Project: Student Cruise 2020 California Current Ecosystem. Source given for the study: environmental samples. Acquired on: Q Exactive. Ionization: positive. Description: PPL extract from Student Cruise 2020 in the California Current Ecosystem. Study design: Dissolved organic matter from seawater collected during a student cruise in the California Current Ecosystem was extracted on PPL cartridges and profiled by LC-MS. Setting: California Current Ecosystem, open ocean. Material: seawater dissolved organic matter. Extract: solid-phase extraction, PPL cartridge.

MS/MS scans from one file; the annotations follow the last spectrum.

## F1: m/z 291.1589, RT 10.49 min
109.101 1 C8H13+
121.101 1 C9H13+
153.055 1 C8H9O3+
154.058 1
182.162 1
214.188 1
231.174 1
233.080 4
234.089 11 C13H14O4+•
259.169 1
291.159 100 precursor
## F2: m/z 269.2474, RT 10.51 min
81.070 22 C6H9+
83.086 26 C6H11+
85.065 12 C5H9O+
93.070 6 C7H9+
95.086 39 C7H11+
97.102 17 C7H13+
99.081 4
107.086 20 C8H11+
109.102 100 C8H13+
111.117 19 C8H15+
113.096 2
121.101 22 C9H13+
123.117 73 C9H15+
125.096 5 C8H13O+
125.133 3
127.112 22 C8H15O+
135.117 21 C10H15+
137.133 43 C10H17+
149.133 26
151.148 13 C11H19+
163.148 22
165.164 4
167.143 2
177.164 13
191.179 26 C14H23+ (loss of C3H10O2)
193.195 7 C14H25+ (loss of C3H8O2)
233.226 18 C17H29+ (loss of 2 H2O)
269.247 16 precursor
## F3: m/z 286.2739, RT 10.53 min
81.070 20 C6H9+
83.086 25 C6H11+
85.065 10 C5H9O+
93.070 6 C7H9+
95.086 34 C7H11+
97.102 15 C7H13+
99.080 5 C6H11O+
107.086 15 C8H11+
109.101 100 C8H13+
111.117 20 C8H15+
121.101 22 C9H13+
123.117 77 C9H15+
127.112 31 C8H15O+
135.117 17 C10H15+
137.133 43 C10H17+
149.132 28 C11H17+
151.148 12 C11H19+
163.148 25
165.164 5
176.152 10
177.164 15
191.179 29 C14H23+ (loss of C3H13NO2)
193.195 9 C14H25+ (loss of C3H11NO2)
194.162 5
222.157 14
233.226 30 C17H29+ (loss of 2 H2O + NH3)
251.237 4 C17H31O+ (loss of H2O + NH3)
269.247 66
## F4: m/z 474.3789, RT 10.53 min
81.070 30 C6H9+
83.086 14 C6H11+
93.070 27 C7H9+
95.050 17 C6H7O+
95.086 30 C7H11+
105.070 18 C8H9+
107.086 40 C8H11+
109.065 18 C7H9O+
109.102 36 C8H13+
119.086 25 C9H11+
121.101 27 C9H13+
123.081 18 C8H11O+
123.117 18 C9H15+
133.101 23 C10H13+
135.080 17 C9H11O+
135.117 18 C10H15+
144.065 18 C6H10NO3+
145.101 17 C11H13+
147.116 17
149.096 15 C10H13O+
159.117 19 C12H15+
236.149 100 C10H22NO5+
337.216 21
397.237 15
425.235 14
443.241 18
456.368 40 C26H50NO5+ (loss of H2O)
474.379 73 precursor
## F5: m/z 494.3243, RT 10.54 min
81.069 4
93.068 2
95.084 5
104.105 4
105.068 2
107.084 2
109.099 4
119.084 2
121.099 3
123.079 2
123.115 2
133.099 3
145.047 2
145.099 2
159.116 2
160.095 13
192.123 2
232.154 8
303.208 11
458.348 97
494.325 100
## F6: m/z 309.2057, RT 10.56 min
83.086 8 C6H11+
85.029 9 C4H5O2+
87.045 7 C4H7O2+
115.039 71 C5H7O3+
119.086 12 C9H11+
123.044 16 C7H7O2+
133.101 30 C10H13+
137.060 69 C8H9O2+
137.096 7 C9H13O+
147.117 12 C11H15+
151.112 14 C10H15O+
153.055 12 C8H9O3+
161.096 9 C11H13O+
165.055 42 C9H9O3+
175.112 19 C12H15O+
177.127 7 C12H17O+
179.107 31 C11H15O2+
183.065 14 C9H11O4+
193.122 100 C12H17O2+
197.081 24 C10H13O4+
221.117 58 C13H17O3+ (loss of C5H12O)
225.148 15 C13H21O3+ (loss of C5H8O)
239.127 14
249.185 28 C16H25O2+ (loss of C2H4O2)
253.143 33 C14H21O4+ (loss of C4H8)
277.180 21 C17H25O3+ (loss of CH4O)
281.211 56
309.208 9 precursor
## F7: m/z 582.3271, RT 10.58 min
81.034 42 C5H5O+
81.070 35 C6H9+
93.070 26 C7H9+
95.049 18 C6H7O+
95.086 24 C7H11+
105.070 22 C8H9+
107.086 31 C8H11+
109.065 25 C7H9O+
109.102 18 C8H13+
119.086 34 C9H11+
121.101 21 C9H13+
123.081 22 C8H11O+
133.101 27 C10H13+
135.081 18 C9H11O+
145.101 26 C11H13+
147.081 22 C10H11O+
149.097 21 C10H13O+
153.091 25 C9H13O2+
159.117 22 C12H15+
173.132 25 C13H17+
175.112 23 C12H15O+
184.073 24 C9H12O4+•
201.127 18 C14H17O+
219.138 20 C14H19O2+
221.117 20
457.258 34
515.262 21
533.275 100 C29H41O9+ (loss of CH7NO)
## F8: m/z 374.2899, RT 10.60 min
81.070 13 C6H9+
95.086 20 C7H11+
107.086 13 C8H11+
109.101 22 C8H13+
111.117 19 C8H15+
119.086 10 C9H11+
121.101 16 C9H13+
123.117 17 C9H15+
133.101 10 C10H13+
135.117 13 C10H15+
149.133 10 C11H17+
153.091 14 C9H13O2+
163.112 14 C11H15O+
181.122 62 C11H17O2+
187.148 12 C14H19+
189.164 72 C14H21+
195.138 10 C12H19O2+
219.211 16
229.195 24 C17H25+
247.205 56 C17H27O+
251.143 9
265.216 100 C17H29O2+
275.201 17 C18H27O2+ (loss of C2H13NO3)
279.232 16
293.211 36
311.221 61
325.178 10
325.237 24
## F9: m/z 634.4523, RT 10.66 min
85.102 19 C6H13+
87.044 23 C4H7O2+
89.060 100 C4H9O2+
95.086 11 C7H11+
97.102 14 C7H13+
105.070 11 C8H9+
107.086 18 C8H11+
111.081 16 C7H11O+
119.086 12 C9H11+
121.065 31 C8H9O+
121.102 10 C9H13+
123.081 11 C8H11O+
125.096 23 C8H13O+
133.086 65 C6H13O3+
133.101 11 C10H13+
135.081 21 C9H11O+
143.071 11 C7H11O3+
147.080 17 C10H11O+
149.096 27 C10H13O+
163.112 17 C11H15O+
165.091 17 C10H13O2+
177.112 19 C8H17O4+
203.128 11 C10H19O4+
247.206 22 C17H27O+
291.232 35
415.232 31
443.263 21
617.424 13
## F10: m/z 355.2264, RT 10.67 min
81.070 24 C6H9+
83.086 15 C6H11+
91.055 15 C7H7+
93.070 22 C7H9+
95.086 34 C7H11+
105.070 21 C8H9+
107.086 26 C8H11+
109.102 32 C8H13+
119.086 26 C9H11+
121.101 29 C9H13+
131.085 15 C10H11+
133.101 26 C10H13+
135.080 13 C9H11O+
135.117 18 C10H15+
147.117 16 C11H15+
149.096 16 C10H13O+
157.101 13 C12H13+
161.096 13 C11H13O+
173.096 13 C12H13O+
183.117 20 C14H15+
185.096 14 C13H13O+
225.127 15 C16H17O+
239.143 14 C17H19O+
281.190 15 C20H25O+ (loss of C3H6O2)
295.205 14
323.164 17
323.201 40 C22H27O2+ (loss of CH4O)
355.227 100 precursor
## F11: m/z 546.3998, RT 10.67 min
85.102 22 C6H13+
87.045 11 C4H7O2+
89.060 100
91.055 5 C7H7+
93.070 8 C7H9+
95.086 5 C7H11+
104.107 11
105.070 4
107.086 4
121.065 41 C8H9O+
121.101 4
133.086 75
135.080 7 C9H11O+
147.080 14 C10H11O+
149.096 9 C10H13O+
163.111 6 C11H15O+
165.091 25 C10H13O2+
177.112 19
191.107 4
209.117 15 C12H17O3+
247.206 25 C17H27O+
291.232 36
315.180 4
335.258 9
403.233 16 C20H35O8+
510.380 11 C29H52NO6+ (loss of 2 H2O)
529.374 20 C29H53O8+ (loss of NH3)
546.408 5 precursor
## F12: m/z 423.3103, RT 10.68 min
79.055 7 C6H7+
81.070 55 C6H9+
83.086 12 C6H11+
85.065 5 C5H9O+
93.070 21 C7H9+
95.086 73 C7H11+
97.065 11 C6H9O+
97.102 10 C7H13+
99.081 10 C6H11O+
107.086 45 C8H11+
109.101 46 C8H13+
111.081 7 C7H11O+
119.086 9 C9H11+
121.101 54 C9H13+
123.117 13 C9H15+
125.096 17 C8H13O+
135.117 32 C10H15+
137.132 25 C10H17+
147.081 6 C10H11O+
149.132 14 C11H17+
151.148 61 C11H19+
153.127 7 C10H17O+
165.091 12 C10H13O2+
177.164 83 C13H21+
179.107 9 C11H15O2+
195.174 100 C13H23O+
227.200 37 C14H27O2+
250.216 5
## F13: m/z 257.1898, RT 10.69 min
81.070 5 C6H9+
95.086 14 C7H11+
105.070 6 C8H9+
107.086 6 C8H11+
109.101 7 C8H13+
119.086 7 C9H11+
121.102 5 C9H13+
123.081 4 C8H11O+
131.086 10 C10H11+
133.101 8 C10H13+
135.117 8 C10H15+
145.101 9 C11H13+
149.096 7 C10H13O+
157.101 8 C12H13+
159.117 7 C12H15+ (loss of C6H10O)
161.132 6 C12H17+ (loss of C6H8O)
167.143 8 C11H19O+ (loss of C7H6)
171.117 10 C13H15+ (loss of C5H10O)
173.097 6 C12H13O+ (loss of C6H12)
173.132 19 C13H17+ (loss of C5H8O)
183.117 7 C14H15+ (loss of C4H10O)
187.112 10 C13H15O+ (loss of C5H10)
197.132 8 C15H17+ (loss of C3H8O)
199.148 8 C15H19+ (loss of C3H6O)
201.127 9 C14H17O+ (loss of C4H8)
215.179 6 C16H23+ (loss of C2H2O)
239.180 8 C18H23+ (loss of H2O)
257.190 100 precursor
## F14: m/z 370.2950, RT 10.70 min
85.102 24 C6H13+
89.060 31
91.055 3
93.070 12 C7H9+
95.050 6 C6H7O+
121.065 86 C8H9O+
133.086 21
139.075 8 C8H11O2+
147.080 5 C10H11O+
165.091 61 C10H13O2+
183.102 3
209.117 5
227.128 100 C12H19O4+
## F15: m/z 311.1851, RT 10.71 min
81.070 31 C6H9+
83.086 16 C6H11+
93.071 15 C7H9+
95.086 38 C7H11+
97.065 10 C6H9O+
105.070 11 C8H9+
107.086 25 C8H11+
109.101 32 C8H13+
119.086 13 C9H11+
121.101 36 C9H13+
123.081 13 C8H11O+
123.117 14 C9H15+
125.096 10 C8H13O+
127.076 10 C7H11O2+
133.101 19 C10H13+
135.117 21 C10H15+
137.096 11 C9H13O+
145.101 11 C11H13+
147.117 11 C11H15+
149.133 11 C11H17+
153.055 11 C8H9O3+
173.133 11 C13H17+
209.117 100 C12H17O3+
237.111 70
255.122 13
270.317 10
275.237 18
293.247 62
## F16: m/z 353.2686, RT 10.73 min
81.071 85 C6H9+
83.086 35 C6H11+
91.055 37 C7H7+
93.070 67 C7H9+
95.086 88 C7H11+
97.102 26 C7H13+
105.070 45 C8H9+
107.086 58 C8H11+
109.101 100 C8H13+
119.086 61 C9H11+
121.065 27 C8H9O+
121.102 60 C9H13+
123.081 31 C8H11O+
123.117 41 C9H15+
131.086 30 C10H11+
133.101 54 C10H13+
135.081 29 C9H11O+
135.117 48 C10H15+
137.096 34 C9H13O+
145.101 46 C11H13+
147.117 37 C11H15+
159.117 40 C12H15+
161.133 31 C12H17+
171.117 31 C13H15+
173.133 27 C13H17+
175.149 30 C13H19+
317.247 28
321.186 42
## F17: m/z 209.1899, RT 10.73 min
79.055 3 C6H7+
81.071 5 C6H9+
83.050 4 C5H7O+
83.086 4 C6H11+
85.065 2 C5H9O+
93.070 9 C7H9+
95.086 7 C7H11+
97.065 13 C6H9O+
97.102 2 C7H13+
99.081 3 C6H11O+
105.070 1 C8H9+
107.086 7 C8H11+
109.102 4 C8H13+
111.081 14 C7H11O+ (loss of C7H14)
121.102 5 C9H13+ (loss of C5H12O)
123.117 2 C9H15+ (loss of C5H10O)
125.096 5 C8H13O+ (loss of C6H12)
131.086 1
135.080 1
135.117 6 C10H15+ (loss of C4H10O)
139.112 1 C9H15O+ (loss of C5H10)
149.096 2
149.133 3 C11H17+ (loss of C3H8O)
153.091 2
153.127 5 C10H17O+ (loss of C4H8)
191.143 1
191.179 2 C14H23+ (loss of H2O)
209.190 100 precursor
## F18: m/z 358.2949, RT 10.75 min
81.071 29 C6H9+
83.086 33 C6H11+
95.086 45 C7H11+
97.102 52 C7H13+
107.086 20 C8H11+
109.102 36 C8H13+
111.117 25 C8H15+
115.039 32 C5H7O3+
121.102 29 C9H13+
123.117 24 C9H15+
133.101 21 C10H13+
135.117 16 C10H15+
137.096 28 C9H13O+
155.107 38 C9H15O2+
161.133 18 C12H17+
179.143 24 C12H19O+
193.122 28 C12H17O2+
221.117 27
245.226 22 C18H29+
253.143 27
263.237 56 C18H31O+ (loss of C2H9NO3)
281.211 46 C17H29O3+ (loss of C3H11NO)
281.247 54 C18H33O2+ (loss of C2H7NO2)
291.231 65
309.206 34
309.242 100 C19H33O3+ (loss of CH7NO)
327.252 39
341.211 21
## F19: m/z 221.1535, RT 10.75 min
81.070 52 C6H9+
83.086 36 C6H11+
95.086 88 C7H11+
105.070 31 C8H9+
107.086 44 C8H11+
109.065 37 C7H9O+
109.101 90 C8H13+
111.081 64 C7H11O+
119.086 57 C9H11+
121.065 40 C8H9O+
121.102 27 C9H13+
123.081 37 C8H11O+ (loss of C6H10O)
123.117 41 C9H15+ (loss of C5H6O2)
133.101 51 C10H13+ (loss of C4H8O2)
135.117 25 C10H15+ (loss of C4H6O2)
137.096 80 C9H13O+ (loss of C5H8O)
147.117 63 C11H15+ (loss of C3H6O2)
151.112 29 C10H15O+ (loss of C4H6O)
153.091 35 C9H13O2+ (loss of C5H8)
161.096 77 C11H13O+ (loss of C3H8O)
161.133 32 C12H17+ (loss of C2H4O2)
165.055 40
165.091 59 C10H13O2+ (loss of C4H8)
175.148 44 C13H19+ (loss of CH2O2)
179.107 46 C11H15O2+ (loss of C3H6)
193.159 86 C13H21O+ (loss of CO)
203.180 37
221.153 100 precursor
## F20: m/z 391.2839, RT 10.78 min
79.055 10 C6H7+
81.070 38 C6H9+
83.086 8 C6H11+
93.070 19 C7H9+
95.086 57 C7H11+
105.070 27 C8H9+
107.086 28 C8H11+
109.101 40 C8H13+
119.086 19 C9H11+
121.101 25 C9H13+
123.117 11 C9H15+
131.085 9 C10H11+
133.101 11 C10H13+
135.117 12 C10H15+
143.086 6 C11H11+
145.101 12 C11H13+
147.081 8 C10H11O+
147.117 10 C11H15+
149.023 100 C8H5O3+
149.132 11 C11H17+
151.148 50 C11H19+
157.101 7 C12H13+
159.117 9 C12H15+
167.034 9 C8H7O4+
175.075 8 C11H11O2+
177.164 12 C13H21+
195.174 8 C13H23O+
359.259 14 C23H35O3+ (loss of CH4O)
## F21: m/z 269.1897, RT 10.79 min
81.070 10 C6H9+
83.086 6 C6H11+
85.102 4 C6H13+
93.070 6 C7H9+
95.086 15 C7H11+
97.102 4 C7H13+
99.081 8 C6H11O+
107.086 7 C8H11+
109.102 11 C8H13+
113.096 50 C7H13O+
119.086 4 C9H11+
121.101 9 C9H13+
123.117 8 C9H15+
133.101 9 C10H13+
135.117 7 C10H15+
145.102 4 C11H13+
149.133 5 C11H17+
159.117 4 C12H15+
171.080 20 C12H11O+ (loss of C7H14)
171.117 5 C13H15+ (loss of C6H10O)
185.132 5 C14H17+ (loss of C5H8O)
209.132 4 C16H17+ (loss of C3H8O)
213.127 42 C15H17O+ (loss of C4H8)
227.143 28 C16H19O+ (loss of C3H6)
228.232 9
233.227 5
251.142 5
269.190 100 precursor
## F22: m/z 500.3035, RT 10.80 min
79.055 58 C6H7+
81.071 70 C6H9+
91.055 66 C7H7+
93.070 83 C7H9+
95.086 61 C7H11+
105.070 58 C8H9+
107.086 56 C8H11+
109.101 50 C8H13+
117.070 86 C9H9+
119.086 84 C9H11+
121.065 50 C8H9O+
121.101 72 C9H13+
129.070 31 C10H9+
131.086 100 C10H11+
133.101 76 C10H13+
135.117 34 C10H15+
143.086 36 C11H11+
145.101 77 C11H13+
147.117 34 C11H15+
157.101 36 C12H13+
159.117 70 C12H15+
161.096 54 C11H13O+
161.132 35 C12H17+
171.117 32 C13H15+
173.133 47 C13H17+
185.133 33 C14H17+
199.148 31 C15H19+
451.250 53

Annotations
F1 (291.1589): Composition C17H23O4+; not identified further.
F2 (269.2474): Composition C17H33O2+; not identified further. Estimated probability 1.00.
F3 (286.2739): Ion C17H36NO2+, likely [M+NH4]+ of C17H32O2; structure open. Estimated probability 0.94.
F4 (474.3789): Ion formula probably C26H52NO6+.
F5 (494.3243): No confident match or formula.
F6 (309.2057): Composition C18H29O4+; not identified further. Estimated probability 1.00.
F7 (582.3271): Ion C30H48NO10+, likely [M+NH4]+ of C30H44O10; structure open. Estimated probability 0.95.
F8 (374.2899): Ion C20H40NO5+, likely [M+NH4]+ of C20H36O5; structure open.
F9 (634.4523): [M+NH4]+ of C33H60O10: Nonoxynol-9, CCCCCCCCCc1ccc(OCCOCCOCCOCCOCCOCCOCCOCCOCCO)cc1, or an isomer much like it. Estimated probability 0.90.
F10 (355.2264): Composition C23H31O3+; not identified further. Estimated probability 1.00.
F11 (546.3998): Composition C29H56NO8+; not identified further.
F12 (423.3103): Composition C25H43O5+; not identified further.
F13 (257.1898): Composition C18H25O+; not identified further.
F14 (370.2950): Ion C21H40NO4+, likely [M+NH4]+ of C21H36O4; structure open. Estimated probability 0.99.
Possible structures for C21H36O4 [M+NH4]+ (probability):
  CCCCCCC(C)(C)c1ccc(OCCOCCOCCO)cc1: 0.29
  something else: 0.71
F15 (311.1851): Ion C17H27O5+, likely [M+H]+ of C17H26O5; structure open. Estimated probability 0.90.
F16 (353.2686): Ion C21H37O4+, likely [M+H]+ of C21H36O4; structure open.
F17 (209.1899): Composition C14H25O+; not identified further. Estimated probability 1.00.
F18 (358.2949): Ion C20H40NO4+, likely [M+NH4]+ of C20H36O4; structure open. Estimated probability 0.93.
F19 (221.1535): Composition C14H21O2+; not identified further.
F20 (391.2839): Composition C24H39O4+; not identified further. Estimated probability 0.99.
F21 (269.1897): Composition C19H25O+; not identified further. Estimated probability 0.97.
F22 (500.3035): Ion C26H46NO6S+, likely [M+NH4]+ of C26H42O6S; structure open. Estimated probability 0.91.
